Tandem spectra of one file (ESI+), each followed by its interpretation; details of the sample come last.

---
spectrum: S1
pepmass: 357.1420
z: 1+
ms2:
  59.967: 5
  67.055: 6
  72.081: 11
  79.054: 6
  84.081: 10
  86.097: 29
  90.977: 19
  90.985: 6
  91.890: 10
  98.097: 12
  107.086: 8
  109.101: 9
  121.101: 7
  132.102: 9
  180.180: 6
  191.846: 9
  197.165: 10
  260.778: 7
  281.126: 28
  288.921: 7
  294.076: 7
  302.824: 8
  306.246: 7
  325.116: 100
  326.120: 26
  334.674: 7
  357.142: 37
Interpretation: Ion formula C17H22N2NaO5+; adduct and structure open. Another ion of the same compound would help confirm this. It comes off at 3.3 min.
Assigned peaks: 67.055 = C5H7+ | 72.081 = C4H10N+ | 79.054 = C6H7+ | 84.081 = C5H10N+ | 86.097 = C5H12N+ | 98.097 = C6H12N+ | 107.086 = C8H11+ | 109.101 = C8H13+ | 121.101 = C9H13+ | 132.102 = C6H14NO2+ | 281.126 = C15H18N2NaO2+ | 325.116 = C16H18N2NaO4+ | 357.142 = precursor

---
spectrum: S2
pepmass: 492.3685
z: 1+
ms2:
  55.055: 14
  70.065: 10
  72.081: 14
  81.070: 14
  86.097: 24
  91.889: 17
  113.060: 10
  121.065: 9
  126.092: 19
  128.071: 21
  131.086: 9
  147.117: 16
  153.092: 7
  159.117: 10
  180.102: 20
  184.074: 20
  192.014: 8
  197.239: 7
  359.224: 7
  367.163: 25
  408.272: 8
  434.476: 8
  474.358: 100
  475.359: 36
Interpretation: Ion formula C29H50NO5+; adduct and structure open. It comes off at 3.3 min.
Structure candidates for C29H49NO5 [M+H]+, most likely first: CC(C)C(NC1CCC2(C)C(C1)CC(O)C1C2CCC2(C)C(C(C)CCC(=O)O)CCC12)C(=O)O 0.09 | CNC1C(C)OC(OC2CCC3(C)C(CCC4C3CCC3(C)C(C(C)=O)CCC43O)C2)CC1OC 0.04 | none of these 0.87
Assigned peaks: 55.055 = C4H7+ | 70.065 = C4H8N+ | 72.081 = C4H10N+ | 81.070 = C6H9+ | 86.097 = C5H12N+ | 113.060 = C6H9O2+ | 121.065 = C8H9O+ | 126.092 = C7H12NO+ | 128.071 = C6H10NO2+ | 131.086 = C10H11+ | 147.117 = C11H15+ | 153.092 = C9H13O2+ | 159.117 = C12H15+ | 180.102 = C10H14NO2+ | 184.074 = C9H12O4+• | 474.358 = C29H48NO4+

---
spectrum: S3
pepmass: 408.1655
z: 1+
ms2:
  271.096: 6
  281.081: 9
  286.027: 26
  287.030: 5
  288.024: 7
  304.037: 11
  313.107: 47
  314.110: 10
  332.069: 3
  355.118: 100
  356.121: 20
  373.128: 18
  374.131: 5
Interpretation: Ion C20H26NO8+, likely [M+NH4]+ of C20H22O8; structure open. It comes off at 3.3 min.
Structure candidates for C20H22O8 [M+NH4]+, most likely first: COc1cc(CCC(=O)O)cc(-c2cc(CCC(=O)O)cc(OC)c2O)c1O 0.34 | COc1ccc(-c2c(C(=O)O)cc(OC)c(OC)c2OC)c(CCC(=O)O)c1 0.05 | none of these 0.61
Assigned peaks: 271.096 = C16H15O4+ | 281.081 = C17H13O4+ | 313.107 = C18H17O5+ | 355.118 = C20H19O6+ | 373.128 = C20H21O7+
